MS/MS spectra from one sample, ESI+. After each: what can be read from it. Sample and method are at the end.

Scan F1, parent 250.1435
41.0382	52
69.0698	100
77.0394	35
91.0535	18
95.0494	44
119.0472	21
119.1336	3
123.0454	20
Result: Ion formula C14H20NO3+; adduct and structure open. Confidence 1.00. It comes off at 323 s.
Peak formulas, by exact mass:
- 41.0382 C3H5+
- 69.0698 C5H9+
- 91.0535 C7H7+
- 95.0494 C6H7O+

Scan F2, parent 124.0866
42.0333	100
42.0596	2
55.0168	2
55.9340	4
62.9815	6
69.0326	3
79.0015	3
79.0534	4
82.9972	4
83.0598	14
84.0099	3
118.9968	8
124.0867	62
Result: Ion C6H10N3+, likely [M+H]+ of C6H9N3; structure open. Confidence 0.92. It comes off at 326 s.
Chance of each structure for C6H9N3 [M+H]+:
- 0.33 3,3'-Iminobispropanenitrile, N#CCCNCCC#N
- 0.08 2,5-dimethylpyrimidin-4-amine, Cc1ncc(C)c(N)n1
- 0.59 something else
Peak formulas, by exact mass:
- 42.0333 C2H4N+ (C4H6N2 lost)
- 83.0598 C4H7N2+ (C2H3N lost)
- 124.0867 C6H10N3+ precursor

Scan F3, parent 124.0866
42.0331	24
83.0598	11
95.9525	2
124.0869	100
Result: Ion formula C6H10N3+; adduct and structure open. Confidence 0.97. It comes off at 330 s.
Peak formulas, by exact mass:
- 42.0331 C2H4N+ (C4H6N2 lost)
- 83.0598 C4H7N2+ (C2H3N lost)
- 124.0869 C6H10N3+ precursor

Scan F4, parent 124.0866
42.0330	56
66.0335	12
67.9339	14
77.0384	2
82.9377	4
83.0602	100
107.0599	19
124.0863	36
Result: Ion formula C6H10N3+; adduct and structure open. Confidence 1.00. It comes off at 334 s.
Peak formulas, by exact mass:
- 42.0330 C2H4N+ (C4H6N2 lost)
- 66.0335 C4H4N+ (C2H6N2 lost)
- 83.0602 C4H7N2+ (C2H3N lost)
- 107.0599 C6H7N2+ (NH3 lost)
- 124.0863 C6H10N3+ precursor

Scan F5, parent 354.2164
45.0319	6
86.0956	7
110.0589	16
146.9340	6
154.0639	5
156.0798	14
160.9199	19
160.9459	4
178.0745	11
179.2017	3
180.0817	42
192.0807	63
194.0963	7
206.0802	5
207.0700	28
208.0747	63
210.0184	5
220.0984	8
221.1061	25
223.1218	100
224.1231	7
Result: Ion C21H28N3O2+, likely [M+H]+ of C21H27N3O2; structure open. Confidence 0.94. It comes off at 335 s.
Chance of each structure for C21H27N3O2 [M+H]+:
- 0.14 CC(C)C(CO)NC(=O)C1C=C2c3cccc4[nH]cc(c34)CC2N(C)C1 (in silico)
- 0.03 CC(O)CC(C)NC(=O)C1C=C2c3cccc4[nH]cc(c34)CC2N(C)C1 (in silico)
- 0.83 something else
Peak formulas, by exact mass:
- 86.0956 C5H12N+
- 110.0589 C6H8NO+
- 154.0639 C11H8N+
- 156.0798 C11H10N+
- 192.0807 C14H10N+
- 194.0963 C14H12N+
- 208.0747 C14H10NO+
- 221.1061 C15H13N2+
- 223.1218 C15H15N2+

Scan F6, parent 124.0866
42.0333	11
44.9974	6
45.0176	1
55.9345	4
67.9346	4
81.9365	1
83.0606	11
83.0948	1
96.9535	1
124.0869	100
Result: Ion formula C6H10N3+; adduct and structure open. Confidence 0.98. It comes off at 338 s.
Peak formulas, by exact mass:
- 42.0333 C2H4N+ (C4H6N2 lost)
- 83.0606 C4H7N2+ (C2H3N lost)
- 124.0869 C6H10N3+ precursor

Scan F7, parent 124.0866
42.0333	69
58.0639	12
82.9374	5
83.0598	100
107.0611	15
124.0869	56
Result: Ion formula C6H10N3+; adduct and structure open. Confidence 1.00. It comes off at 338 s.
Peak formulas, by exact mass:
- 42.0333 C2H4N+ (C4H6N2 lost)
- 83.0598 C4H7N2+ (C2H3N lost)
- 107.0611 C6H7N2+ (NH3 lost)
- 124.0869 C6H10N3+ precursor

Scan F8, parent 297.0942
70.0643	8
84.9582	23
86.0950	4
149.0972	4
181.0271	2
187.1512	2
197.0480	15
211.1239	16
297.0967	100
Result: No confident match or formula. It comes off at 346 s.

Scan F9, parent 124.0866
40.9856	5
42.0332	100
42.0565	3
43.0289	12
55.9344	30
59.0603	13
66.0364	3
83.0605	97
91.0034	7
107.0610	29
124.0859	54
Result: Ion formula C6H10N3+; adduct and structure open. Confidence 1.00. It comes off at 352 s.
Peak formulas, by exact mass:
- 42.0332 C2H4N+ (C4H6N2 lost)
- 59.0603 C2H7N2+ (C4H3N lost)
- 83.0605 C4H7N2+ (C2H3N lost)
- 107.0610 C6H7N2+ (NH3 lost)
- 124.0859 C6H10N3+ precursor

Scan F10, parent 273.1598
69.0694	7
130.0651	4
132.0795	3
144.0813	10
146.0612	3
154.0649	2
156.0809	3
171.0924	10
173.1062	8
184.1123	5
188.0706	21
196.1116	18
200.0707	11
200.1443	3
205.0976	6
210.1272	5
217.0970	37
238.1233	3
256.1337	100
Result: Ion C16H21N2O2+, likely [M+H]+ of C16H20N2O2; structure open. Confidence 0.96. It comes off at 355 s.
Chance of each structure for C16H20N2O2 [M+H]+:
- 0.35 CC(C)=CCc1cccc2[nH]cc(CC(N)C(=O)O)c12
- 0.11 7-(3-methylbut-2-enyl)-tryptophan, CC(C)=CCc1cccc2c(CC(N)C(=O)O)c[nH]c12
- 0.04 CC(C)=CCc1[nH]c2ccccc2c1CC(N)C(=O)O
- 0.50 something else
Peak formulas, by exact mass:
- 69.0694 C5H9+
- 144.0813 C10H10N+
- 173.1062 C11H13N2+
- 184.1123 C13H14N+ (C3H7NO2 lost)
- 188.0706 C11H10NO2+ (C5H11N lost)
- 196.1116 C14H14N+ (C2H7NO2 lost)
- 200.0707 C12H10NO2+ (C4H11N lost)
- 205.0976 C11H13N2O2+ (C5H8 lost)
- 210.1272 C15H16N+ (CH5NO2 lost)
- 217.0970 C12H13N2O2+ (C4H8 lost)
- 256.1337 C16H18NO2+ (NH3 lost)

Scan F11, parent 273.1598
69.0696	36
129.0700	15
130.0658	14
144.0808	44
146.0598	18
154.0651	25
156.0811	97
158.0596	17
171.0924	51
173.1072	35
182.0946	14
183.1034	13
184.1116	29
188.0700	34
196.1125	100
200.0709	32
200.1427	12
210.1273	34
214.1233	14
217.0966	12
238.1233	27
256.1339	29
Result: Ion C16H21N2O2+, likely [M+H]+ of C16H20N2O2; structure open. Confidence 0.95. It comes off at 355 s.
Chance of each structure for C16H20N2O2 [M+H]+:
- 0.35 CC(C)=CCc1cccc2[nH]cc(CC(N)C(=O)O)c12
- 0.11 7-(3-methylbut-2-enyl)-tryptophan, CC(C)=CCc1cccc2c(CC(N)C(=O)O)c[nH]c12
- 0.04 CC(C)=CCc1[nH]c2ccccc2c1CC(N)C(=O)O
- 0.50 something else
Peak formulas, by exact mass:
- 69.0696 C5H9+
- 129.0700 C10H9+
- 130.0658 C9H8N+
- 144.0808 C10H10N+
- 146.0598 C9H8NO+
- 154.0651 C11H8N+
- 156.0811 C11H10N+
- 158.0596 C10H8NO+
- 173.1072 C11H13N2+
- 183.1034 C13H13N+•
- 184.1116 C13H14N+ (C3H7NO2 lost)
- 188.0700 C11H10NO2+ (C5H11N lost)
- 196.1125 C14H14N+ (C2H7NO2 lost)
- 200.0709 C12H10NO2+ (C4H11N lost)
- 200.1427 C14H18N+ (C2H3NO2 lost)
- 210.1273 C15H16N+ (CH5NO2 lost)
- 217.0966 C12H13N2O2+ (C4H8 lost)
- 238.1233 C16H16NO+ (H2O + NH3 lost)
- 256.1339 C16H18NO2+ (NH3 lost)

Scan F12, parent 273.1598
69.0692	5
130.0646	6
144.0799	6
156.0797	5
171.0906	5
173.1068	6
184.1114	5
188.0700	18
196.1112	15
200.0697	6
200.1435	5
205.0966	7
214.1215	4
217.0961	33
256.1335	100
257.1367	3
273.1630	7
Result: Ion C16H21N2O2+, likely [M+H]+ of C16H20N2O2; structure open. Confidence 0.95. It comes off at 356 s.
Chance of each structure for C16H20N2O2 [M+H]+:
- 0.16 CC(C)=CCc1cccc2[nH]cc(CC(N)C(=O)O)c12
- 0.12 R-n-dmat, C=CC(C)(C)n1cc(CC(N)C(=O)O)c2ccccc21
- 0.04 2-amino-3-[1-(3-methylbut-2-enyl)indol-3-yl]propanoic acid, CC(C)=CCn1cc(CC(N)C(=O)O)c2ccccc21
- 0.04 7-(3-methylbut-2-enyl)-tryptophan, CC(C)=CCc1cccc2c(CC(N)C(=O)O)c[nH]c12
- 0.04 CC(C)=CCc1ccc2c(CC(N)C(=O)O)c[nH]c2c1
- 0.60 something else
Peak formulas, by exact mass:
- 69.0692 C5H9+
- 130.0646 C9H8N+
- 144.0799 C10H10N+
- 156.0797 C11H10N+
- 171.0906 C11H11N2+
- 173.1068 C11H13N2+
- 184.1114 C13H14N+ (C3H7NO2 lost)
- 188.0700 C11H10NO2+ (C5H11N lost)
- 196.1112 C14H14N+ (C2H7NO2 lost)
- 200.0697 C12H10NO2+ (C4H11N lost)
- 200.1435 C14H18N+ (C2H3NO2 lost)
- 205.0966 C11H13N2O2+ (C5H8 lost)
- 217.0961 C12H13N2O2+ (C4H8 lost)
- 256.1335 C16H18NO2+ (NH3 lost)

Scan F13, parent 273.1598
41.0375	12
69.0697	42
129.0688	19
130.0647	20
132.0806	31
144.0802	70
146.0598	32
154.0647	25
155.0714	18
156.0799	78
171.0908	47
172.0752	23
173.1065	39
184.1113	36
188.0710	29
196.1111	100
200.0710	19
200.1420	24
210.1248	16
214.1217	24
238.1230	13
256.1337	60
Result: Ion C16H21N2O2+, likely [M+H]+ of C16H20N2O2; structure open. Confidence 0.94. It comes off at 356 s.
Chance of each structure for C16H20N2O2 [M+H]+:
- 0.35 CC(C)=CCc1cccc2[nH]cc(CC(N)C(=O)O)c12
- 0.11 7-(3-methylbut-2-enyl)-tryptophan, CC(C)=CCc1cccc2c(CC(N)C(=O)O)c[nH]c12
- 0.04 CC(C)=CCc1[nH]c2ccccc2c1CC(N)C(=O)O
- 0.50 something else
Peak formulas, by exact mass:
- 69.0697 C5H9+
- 129.0688 C10H9+
- 130.0647 C9H8N+
- 132.0806 C9H10N+
- 144.0802 C10H10N+
- 146.0598 C9H8NO+
- 154.0647 C11H8N+
- 156.0799 C11H10N+
- 171.0908 C11H11N2+
- 172.0752 C11H10NO+
- 173.1065 C11H13N2+
- 184.1113 C13H14N+ (C3H7NO2 lost)
- 188.0710 C11H10NO2+ (C5H11N lost)
- 196.1111 C14H14N+ (C2H7NO2 lost)
- 200.0710 C12H10NO2+ (C4H11N lost)
- 200.1420 C14H18N+ (C2H3NO2 lost)
- 214.1217 C14H16NO+ (C2H5NO lost)
- 238.1230 C16H16NO+ (H2O + NH3 lost)
- 256.1337 C16H18NO2+ (NH3 lost)

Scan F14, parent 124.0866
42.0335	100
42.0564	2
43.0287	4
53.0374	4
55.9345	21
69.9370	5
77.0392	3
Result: Ion formula C6H10N3+; adduct and structure open. Confidence 0.98. It comes off at 358 s.
Peak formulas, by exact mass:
- 42.0335 C2H4N+ (C4H6N2 lost)

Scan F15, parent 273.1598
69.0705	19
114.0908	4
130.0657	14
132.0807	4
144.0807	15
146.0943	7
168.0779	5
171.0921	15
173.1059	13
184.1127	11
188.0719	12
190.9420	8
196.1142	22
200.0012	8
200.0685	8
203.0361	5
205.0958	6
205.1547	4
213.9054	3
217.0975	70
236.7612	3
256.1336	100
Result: Ion C16H21N2O2+, likely [M+H]+ of C16H20N2O2; structure open. Confidence 0.94. It comes off at 359 s.
Chance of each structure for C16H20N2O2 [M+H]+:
- 0.35 CC(C)=CCc1cccc2[nH]cc(CC(N)C(=O)O)c12
- 0.11 7-(3-methylbut-2-enyl)-tryptophan, CC(C)=CCc1cccc2c(CC(N)C(=O)O)c[nH]c12
- 0.04 CC(C)=CCc1[nH]c2ccccc2c1CC(N)C(=O)O
- 0.50 something else
Peak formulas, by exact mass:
- 69.0705 C5H9+
- 130.0657 C9H8N+
- 132.0807 C9H10N+
- 144.0807 C10H10N+
- 171.0921 C11H11N2+
- 184.1127 C13H14N+ (C3H7NO2 lost)
- 205.0958 C11H13N2O2+ (C5H8 lost)
- 217.0975 C12H13N2O2+ (C4H8 lost)
- 256.1336 C16H18NO2+ (NH3 lost)

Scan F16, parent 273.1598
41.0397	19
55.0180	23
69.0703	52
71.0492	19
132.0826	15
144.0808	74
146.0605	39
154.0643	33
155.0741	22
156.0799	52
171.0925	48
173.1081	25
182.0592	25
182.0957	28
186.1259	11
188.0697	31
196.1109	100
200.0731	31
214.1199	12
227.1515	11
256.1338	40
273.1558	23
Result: Ion C16H21N2O2+, likely [M+H]+ of C16H20N2O2; structure open. Confidence 0.92. It comes off at 359 s.
Chance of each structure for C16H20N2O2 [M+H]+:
- 0.35 CC(C)=CCc1cccc2[nH]cc(CC(N)C(=O)O)c12
- 0.11 7-(3-methylbut-2-enyl)-tryptophan, CC(C)=CCc1cccc2c(CC(N)C(=O)O)c[nH]c12
- 0.04 CC(C)=CCc1[nH]c2ccccc2c1CC(N)C(=O)O
- 0.50 something else
Peak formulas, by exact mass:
- 55.0180 C3H3O+
- 69.0703 C5H9+
- 71.0492 C4H7O+
- 144.0808 C10H10N+
- 146.0605 C9H8NO+
- 154.0643 C11H8N+
- 156.0799 C11H10N+
- 182.0957 C13H12N+ (C3H9NO2 lost)
- 188.0697 C11H10NO2+ (C5H11N lost)
- 196.1109 C14H14N+ (C2H7NO2 lost)
- 256.1338 C16H18NO2+ (NH3 lost)

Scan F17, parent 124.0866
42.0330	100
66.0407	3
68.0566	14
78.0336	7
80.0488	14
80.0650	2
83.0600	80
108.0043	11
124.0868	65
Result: Ion formula C6H10N3+; adduct and structure open. Confidence 0.98. It comes off at 361 s.
Peak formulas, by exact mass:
- 42.0330 C2H4N+ (C4H6N2 lost)
- 78.0336 C5H4N+ (CH6N2 lost)
- 80.0488 C5H6N+ (CH4N2 lost)
- 83.0600 C4H7N2+ (C2H3N lost)
- 124.0868 C6H10N3+ precursor

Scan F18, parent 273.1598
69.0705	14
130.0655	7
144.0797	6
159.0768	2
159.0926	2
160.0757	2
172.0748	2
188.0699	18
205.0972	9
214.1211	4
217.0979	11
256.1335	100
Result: Level 3: related to the [M+H]+ ion of Tryptophan butyl ester, CCCCOC(=O)C(N)Cc1c[nH]c2ccccc12, with +C (+12.0000 Da). Formula C16H20N2O2, [M+H]+. The scaffold is a hypothesis. It comes off at 363 s.
Peak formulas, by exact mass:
- 69.0705 C5H9+
- 130.0655 C9H8N+
- 144.0797 C10H10N+
- 160.0757 C10H10NO+
- 172.0748 C11H10NO+
- 188.0699 C11H10NO2+ (C5H11N lost)
- 256.1335 C16H18NO2+ (NH3 lost)

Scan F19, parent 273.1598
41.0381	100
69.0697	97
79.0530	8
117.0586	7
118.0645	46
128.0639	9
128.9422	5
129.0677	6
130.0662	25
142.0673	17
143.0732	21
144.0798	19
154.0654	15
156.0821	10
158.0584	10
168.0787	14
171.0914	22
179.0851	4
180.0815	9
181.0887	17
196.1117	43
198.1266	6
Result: Ion formula C16H21N2O2+; adduct and structure open. Confidence 0.91. It comes off at 363 s.
Chance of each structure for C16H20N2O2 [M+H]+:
- 0.04 2-amino-3-[1-(3-methylbut-2-enyl)indol-3-yl]propanoic acid, CC(C)=CCn1cc(CC(N)C(=O)O)c2ccccc21
- 0.04 R-n-dmat, C=CC(C)(C)n1cc(CC(N)C(=O)O)c2ccccc21
- 0.04 CC(C)=CCc1cccc2[nH]cc(CC(N)C(=O)O)c12
- 0.88 something else
Peak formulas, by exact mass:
- 41.0381 C3H5+
- 69.0697 C5H9+
- 118.0645 C8H8N+
- 143.0732 C10H9N+•
- 144.0798 C10H10N+
- 154.0654 C11H8N+
- 171.0914 C11H11N2+
- 179.0851 C14H11+ (C2H10N2O2 lost)
- 181.0887 C13H11N+•
- 196.1117 C14H14N+ (C2H7NO2 lost)
- 198.1266 C14H16N+ (C2H5NO2 lost)

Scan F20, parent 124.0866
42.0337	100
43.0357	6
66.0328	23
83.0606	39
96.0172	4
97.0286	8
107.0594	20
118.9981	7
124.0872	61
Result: Ion formula C6H10N3+; adduct and structure open. Confidence 1.00. It comes off at 372 s.
Peak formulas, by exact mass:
- 42.0337 C2H4N+ (C4H6N2 lost)
- 66.0328 C4H4N+ (C2H6N2 lost)
- 83.0606 C4H7N2+ (C2H3N lost)
- 107.0594 C6H7N2+ (NH3 lost)
- 124.0872 C6H10N3+ precursor

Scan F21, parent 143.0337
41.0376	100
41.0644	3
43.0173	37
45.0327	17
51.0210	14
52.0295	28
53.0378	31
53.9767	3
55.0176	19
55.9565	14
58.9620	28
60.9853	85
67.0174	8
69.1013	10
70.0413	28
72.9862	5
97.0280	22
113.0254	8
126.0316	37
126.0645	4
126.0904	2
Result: Ion formula C6H7O4+; adduct and structure open. Confidence 0.97. It comes off at 375 s.
Peak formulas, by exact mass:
- 41.0376 C3H5+
- 43.0173 C2H3O+
- 45.0327 C2H5O+ (C4H2O3 lost)
- 53.0378 C4H5+ (C2H2O4 lost)
- 55.0176 C3H3O+ (C3H4O3 lost)
- 67.0174 C4H3O+ (C2H4O3 lost)
- 97.0280 C5H5O2+ (CH2O2 lost)
- 126.0316 C6H6O3+•

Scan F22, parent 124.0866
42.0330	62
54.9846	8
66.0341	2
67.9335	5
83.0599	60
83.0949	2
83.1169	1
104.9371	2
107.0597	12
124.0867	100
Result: Ion formula C6H10N3+; adduct and structure open. Confidence 1.00. It comes off at 375 s.
Peak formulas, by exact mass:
- 42.0330 C2H4N+ (C4H6N2 lost)
- 83.0599 C4H7N2+ (C2H3N lost)
- 107.0597 C6H7N2+ (NH3 lost)
- 124.0867 C6H10N3+ precursor

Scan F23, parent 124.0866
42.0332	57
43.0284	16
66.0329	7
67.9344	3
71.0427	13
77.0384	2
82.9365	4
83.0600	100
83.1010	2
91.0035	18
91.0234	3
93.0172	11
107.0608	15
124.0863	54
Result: Ion formula C6H10N3+; adduct and structure open. Confidence 1.00. It comes off at 380 s.
Peak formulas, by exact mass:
- 42.0332 C2H4N+ (C4H6N2 lost)
- 66.0329 C4H4N+ (C2H6N2 lost)
- 83.0600 C4H7N2+ (C2H3N lost)
- 107.0608 C6H7N2+ (NH3 lost)
- 124.0863 C6H10N3+ precursor

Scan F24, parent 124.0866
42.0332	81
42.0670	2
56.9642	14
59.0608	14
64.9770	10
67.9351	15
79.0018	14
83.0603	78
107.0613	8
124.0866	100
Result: Ion formula C6H10N3+; adduct and structure open. Confidence 1.00. It comes off at 384 s.
Peak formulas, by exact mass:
- 42.0332 C2H4N+ (C4H6N2 lost)
- 59.0608 C2H7N2+ (C4H3N lost)
- 83.0603 C4H7N2+ (C2H3N lost)
- 124.0866 C6H10N3+ precursor

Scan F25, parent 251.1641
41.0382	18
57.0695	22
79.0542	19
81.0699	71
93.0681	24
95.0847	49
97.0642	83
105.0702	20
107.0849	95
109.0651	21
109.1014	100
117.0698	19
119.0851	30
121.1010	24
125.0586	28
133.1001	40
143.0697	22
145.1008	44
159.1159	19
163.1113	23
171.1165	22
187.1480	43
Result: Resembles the [M+H-2H2O]+ spectrum of FA 18:2;O3 (m/z 293.2111); the precursor differs by -C3H6. Ion formula C15H23O3+. Treat the relationship as a lead only. It comes off at 385 s.
Peak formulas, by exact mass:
- 41.0382 C3H5+
- 79.0542 C6H7+
- 81.0699 C6H9+
- 95.0847 C7H11+
- 97.0642 C6H9O+
- 105.0702 C8H9+
- 107.0849 C8H11+
- 109.0651 C7H9O+
- 109.1014 C8H13+
- 117.0698 C9H9+
- 119.0851 C9H11+
- 121.1010 C9H13+
- 133.1001 C10H13+
- 145.1008 C11H13+
- 159.1159 C12H15+ (C3H8O3 lost)
- 163.1113 C11H15O+ (C4H8O2 lost)
- 171.1165 C13H15+ (C2H8O3 lost)
- 187.1480 C14H19+ (CH2O2 + H2O lost)

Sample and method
Organism or sample type: Aspergillus section Flavi
Mass spectrometer: Agilent Quadrupole Time-of-Flight LC/MS
Time: 7 days
Material: agar culture plugs
Medium: Czapek yeast agar (CYA)
Extract: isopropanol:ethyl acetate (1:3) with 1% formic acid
Data set: Chemodiversity in Aspergillus section Flavi
